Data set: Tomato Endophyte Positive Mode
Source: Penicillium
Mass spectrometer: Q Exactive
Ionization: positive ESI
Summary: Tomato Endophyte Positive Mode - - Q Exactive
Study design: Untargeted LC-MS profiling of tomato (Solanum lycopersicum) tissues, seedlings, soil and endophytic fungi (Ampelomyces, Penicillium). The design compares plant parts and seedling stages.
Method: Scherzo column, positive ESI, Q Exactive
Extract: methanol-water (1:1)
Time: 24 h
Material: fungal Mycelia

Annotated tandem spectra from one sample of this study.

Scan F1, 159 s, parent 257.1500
84.081(999) (C5H10N+)
97.076(36)
125.071(32)
141.102(110) (C7H13N2O+)
193.134(109) (C11H17N2O+ loss of CH2O2 + H2O)
211.144(403) (C11H19N2O2+ loss of CH2O2)
257.149(675) (C12H21N2O4+ precursor)
ID: Composition C12H21N2O4+; not identified further. Likely class: Carboxylic acids and derivatives. Estimated probability 0.99.

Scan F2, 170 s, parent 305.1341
84.081(999) (C5H10N+)
112.076(118) (C6H10NO+)
130.086(88) (C6H12NO2+)
167.118(163) (C9H15N2O+)
168.102(98) (C9H14NO2+)
195.113(144) (C10H15N2O2+)
213.124(335) (C10H17N2O3+ loss of C2H4O4)
241.118(79) (C11H17N2O4+ loss of CH2O2 + H2O)
259.129(471) (C11H19N2O5+ loss of CH2O2)
305.134(657) (C12H21N2O7+ precursor)
ID: Likely formula C12H20N2O7 ([M+H]+, ion C12H21N2O7+). Likely class: Carboxylic acids and derivatives. Estimated probability 0.80.

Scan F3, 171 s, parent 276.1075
84.045(134) (C4H6NO+)
85.029(92) (C4H5O2+)
128.071(458) (C6H10NO2+)
152.071(144) (C8H10NO2+)
166.087(999) (C9H12NO2+)
194.081(312) (C10H12NO3+ loss of CH6O4)
212.092(304) (C10H14NO4+ loss of CH2O2 + H2O)
230.103(390) (C10H16NO5+ loss of CH2O2)
240.087(62) (C11H14NO5+ loss of 2 H2O)
276.108(370) (C11H18NO7+ precursor)
ID: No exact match. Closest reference: a known compound, O=C(O)CCCC(NC(CCC(=O)O)C(=O)O)C(=O)O ([M+H]+ 292.1027), shifted by -15.9949 (-O). Formula C11H17NO7, [M+H]+. The scaffold is a hypothesis.

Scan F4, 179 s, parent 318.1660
70.029(100) (C3H4NO+)
74.024(34)
84.081(70) (C5H10N+)
86.097(999) (C5H12N+)
90.055(156) (C3H8NO2+)
159.077(230) (C6H11N2O3+)
205.082(722) (C7H13N2O5+)
229.119(88) (C10H17N2O4+ loss of C3H7NO2)
318.170(90) (C13H24N3O6+ precursor)
ID: Likely formula C13H23N3O6 ([M+H]+, ion C13H24N3O6+). Likely class: Carboxylic acids and derivatives. Estimated probability 1.00.
Possible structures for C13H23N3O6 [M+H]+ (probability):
- 13% Leu-Asp-Ala, CC(C)CC(N)C(=O)NC(CC(=O)O)C(=O)NC(C)C(=O)O
- 8% Ile-Asp-Ala, CCC(C)C(N)C(=O)NC(CC(=O)O)C(=O)NC(C)C(=O)O
- 79% none of these

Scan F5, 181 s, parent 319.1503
84.081(999) (C5H10N+)
126.092(238) (C7H12NO+)
130.086(131) (C6H12NO2+)
167.118(128) (C9H15N2O+)
168.102(201) (C9H14NO2+)
213.124(308) (C10H17N2O3+)
214.108(109) (C10H16NO4+)
255.134(205) (C12H19N2O4+ loss of CH2O2 + H2O)
273.145(427) (C12H21N2O5+ loss of CH2O2)
319.150(602) (C13H23N2O7+ precursor)
ID: Likely formula C13H22N2O7 ([M+H]+, ion C13H23N2O7+). Likely class: Carboxylic acids and derivatives. Estimated probability 0.97.
Possible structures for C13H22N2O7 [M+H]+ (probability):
- 20% CC(=O)NC(CCCCNC(CCC(=O)O)C(=O)O)C(=O)O (in silico)
- 4% CC(=O)NCCCCC(NC(CCC(=O)O)C(=O)O)C(=O)O (in silico)
- 76% none of these

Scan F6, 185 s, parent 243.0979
84.045(320) (C4H6NO+)
86.060(999) (C4H8NO+)
86.097(43) (C5H12N+)
141.066(47)
197.092(455) (C9H13N2O3+ loss of CH2O2)
225.088(918) (C10H13N2O4+ loss of H2O)
225.124(35)
243.100(59) (C10H15N2O5+ precursor)
ID: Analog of PyroGlu-Pro (O=C1CCC(C(=O)N2CCCC2C(=O)O)N1); mass difference +15.9949, +O. So [M+H]+ of C10H14N2O5. The scaffold is a hypothesis.

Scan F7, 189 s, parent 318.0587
86.097(204) (C5H12N+)
106.029(71) (C6H4NO+)
114.055(82) (C5H8NO2+)
122.060(668) (C7H8NO+)
125.047(681) (C6H7NO2+•)
138.055(195) (C7H8NO2+)
166.050(999) (C8H8NO3+)
184.061(615)
205.082(137)
282.037(337) (C8H13NO8P+ loss of 2 H2O)
ID: Likely formula C8H16NO10P ([M+H]+, ion C8H17NO10P+). Estimated probability 0.93.

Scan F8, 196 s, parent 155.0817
70.066(301) (C4H8N+ loss of C3H3NO2)
82.065(114) (C5H8N+ loss of C2H3NO2)
85.040(16) (C3H5N2O+ loss of C4H6O)
98.060(17) (C5H8NO+ loss of C2H3NO)
98.984(87)
99.092(72) (C5H11N2+ loss of C2O2)
111.056(16) (C5H7N2O+ loss of C2H4O)
113.964(14)
127.087(226) (C6H11N2O+ loss of CO)
155.082(999) (C7H11N2O2+ precursor)
ID: Composition C7H11N2O2+; not identified further. Likely class: Carboxylic acids and derivatives. Estimated probability 1.00.

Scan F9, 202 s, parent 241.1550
87.044(88) (C4H7O2+)
88.040(98) (C3H6NO2+)
111.092(57) (C6H11N2+)
155.082(41) (C7H11N2O2+ loss of C5H10O)
155.118(304) (C8H15N2O+ loss of C4H6O2)
223.108(9)
241.155(999) (C12H21N2O3+ precursor)
ID: Tentative composition C12H21N2O3+. Estimated probability 0.60.

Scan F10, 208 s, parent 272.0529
86.060(260) (C4H8NO+)
102.055(190) (C4H8NO2+)
110.060(999) (C6H8NO+)
128.071(886) (C6H10NO2+)
140.095(202)
156.066(818)
174.076(668) (C7H12NO4+ loss of H3PO4)
213.124(376)
226.048(154) (C6H13NO6P+ loss of CH2O2)
272.053(200) (C7H15NO8P+ precursor)
ID: Likely formula C7H14NO8P ([M+H]+, ion C7H15NO8P+). Likely class: Carboxylic acids and derivatives. Estimated probability 0.89.

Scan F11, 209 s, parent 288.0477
70.066(227) (C4H8N+)
96.044(310) (C5H6NO+)
98.060(305) (C5H8NO+)
110.060(287) (C6H8NO+)
116.071(431) (C5H10NO2+)
126.055(507) (C6H8NO2+)
144.066(431) (C6H10NO3+)
154.050(999) (C7H8NO3+)
172.061(831)
190.071(593) (C7H12NO5+ loss of H3PO4)
ID: Likely formula C7H14NO9P ([M+H]+, ion C7H15NO9P+). Estimated probability 0.89.

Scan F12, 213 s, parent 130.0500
70.065(33)
71.930(87)
84.045(371) (C4H6NO+ loss of CH2O2)
84.081(104)
88.039(999) (C3H6NO2+ loss of C2H2O)
97.008(119)
103.054(51)
107.951(77)
125.961(152)
130.050(42) (C5H8NO3+ precursor)
ID: Composition C5H8NO3+; not identified further. Likely class: Carboxylic acids and derivatives. Possibly formed in the source. Estimated probability 1.00.

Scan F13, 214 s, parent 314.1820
70.066(564) (C4H8N+)
95.061(127) (C5H7N2+)
112.087(159) (C5H10N3+)
115.087(367) (C5H11N2O+)
116.071(629) (C5H10NO2+)
139.087(86) (C7H11N2O+)
157.098(269) (C7H13N2O2+)
199.119(481) (C8H15N4O2+)
217.130(378) (C8H17N4O3+ loss of C5H7NO)
314.182(999) (C13H24N5O4+ precursor)
ID: Likely formula C13H23N5O4 ([M+H]+, ion C13H24N5O4+). Likely class: Polypeptides. Estimated probability 0.99.
Possible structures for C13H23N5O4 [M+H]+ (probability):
- 21% CC(=O)NC(CCCNC(=N)N)C(=O)N1CCCC1C(=O)O (in silico)
- 79% none of these

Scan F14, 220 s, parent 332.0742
125.047(999) (C6H7NO2+•)
136.076(845) (C8H10NO+)
152.071(545) (C8H10NO2+)
156.066(313) (C7H10NO3+)
170.082(460) (C8H12NO3+)
180.066(978) (C9H10NO3+)
198.076(738)
216.087(297)
296.053(450) (C9H15NO8P+ loss of 2 H2O)
314.063(282) (C9H17NO9P+ loss of H2O)
ID: Likely formula C9H18NO10P ([M+H]+, ion C9H19NO10P+). Estimated probability 0.97.

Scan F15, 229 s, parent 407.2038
70.066(211) (C4H8N+)
86.097(147) (C5H12N+)
132.066(354) (C5H10NO3+)
164.107(333) (C10H14NO+)
212.128(177) (C11H18NO3+)
230.139(701) (C11H20NO4+)
245.150(181) (C11H21N2O4+)
323.160(999) (C16H23N2O5+ loss of CH8O4)
371.182(910) (C17H27N2O7+ loss of 2 H2O)
389.192(202) (C17H29N2O8+ loss of H2O)
ID: Likely formula C17H30N2O9 ([M+H]+, ion C17H31N2O9+). Likely class: Carboxylic acids and derivatives. Estimated probability 0.95.

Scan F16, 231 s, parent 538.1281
109.076(55) (C6H9N2+)
153.066(50) (C7H9N2O2+)
155.082(92) (C7H11N2O2+)
159.022(43)
185.038(281)
199.072(100) (C8H11N2O4+)
231.044(999)
265.031(80)
409.085(106) (C13H21N4O7S2+)
538.128(86) (C18H28N5O10S2+ precursor)
ID: Likely formula C18H27N5O10S2 ([M+H]+, ion C18H28N5O10S2+). Likely class: Carboxylic acids and derivatives. Estimated probability 0.93.

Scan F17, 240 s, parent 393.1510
84.081(999) (C5H10N+)
130.086(154) (C6H12NO2+)
168.102(318) (C9H14NO2+)
182.082(124) (C9H12NO3+)
195.113(110) (C10H15N2O2+)
213.124(240) (C10H17N2O3+)
214.108(264) (C10H16NO4+)
277.139(109) (C11H21N2O6+)
347.145(261) (C14H23N2O8+ loss of CH2O2)
393.151(705) (C15H25N2O10+ precursor)
ID: Likely formula C15H24N2O10 ([M+H]+, ion C15H25N2O10+). Likely class: Carboxylic acids and derivatives. Estimated probability 1.00.
Possible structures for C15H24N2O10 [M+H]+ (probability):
- 9% O=C(O)CCC(NCCCCC(NC(CC(=O)O)C(=O)O)C(=O)O)C(=O)O (in silico)
- 6% O=C(O)CCC(NC(CCCCNC(CC(=O)O)C(=O)O)C(=O)O)C(=O)O (in silico)
- 85% none of these

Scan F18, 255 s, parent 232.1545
85.029(999) (C4H5O2+)
173.081(112) (C8H13O4+ loss of C3H9N)
232.155(276) (C11H22NO4+ precursor)
ID: Composition C11H22NO4+; not identified further. Estimated probability 1.00.

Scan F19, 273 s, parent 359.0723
98.984(140)
176.993(201) (C3H7NaO5P+)
179.090(133)
187.058(155) (C6H12NaO5+)
195.003(546) (C3H9NaO6P+)
205.069(348) (C6H14NaO6+)
225.096(118)
267.024(215) (C6H13NaO8P+ loss of C3H8O3)
323.072(115)
359.072(999) (C9H21NaO11P+ precursor)
ID: Likely formula C9H21O11P ([M+Na]+, ion C9H21NaO11P+). Estimated probability 0.91.
Possible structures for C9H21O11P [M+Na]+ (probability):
- 19% O=P(O)(OCC(O)CO)OCC(O)C(O)C(O)C(O)CO (in silico)
- 81% none of these

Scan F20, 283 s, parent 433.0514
81.034(57) (C5H5O+)
85.029(195) (C4H5O2+)
98.984(999) (H4O4P+)
109.029(366) (C6H5O2+)
116.995(50)
127.039(175) (C6H7O3+)
145.050(177) (C6H9O4+)
173.022(57) (C3H10O6P+)
225.016(67) (C6H10O7P+)
243.027(389) (C6H12O8P+)
ID: Composition C9H23O15P2+; not identified further. Another ion of the same compound would help confirm this. Estimated probability 0.91.
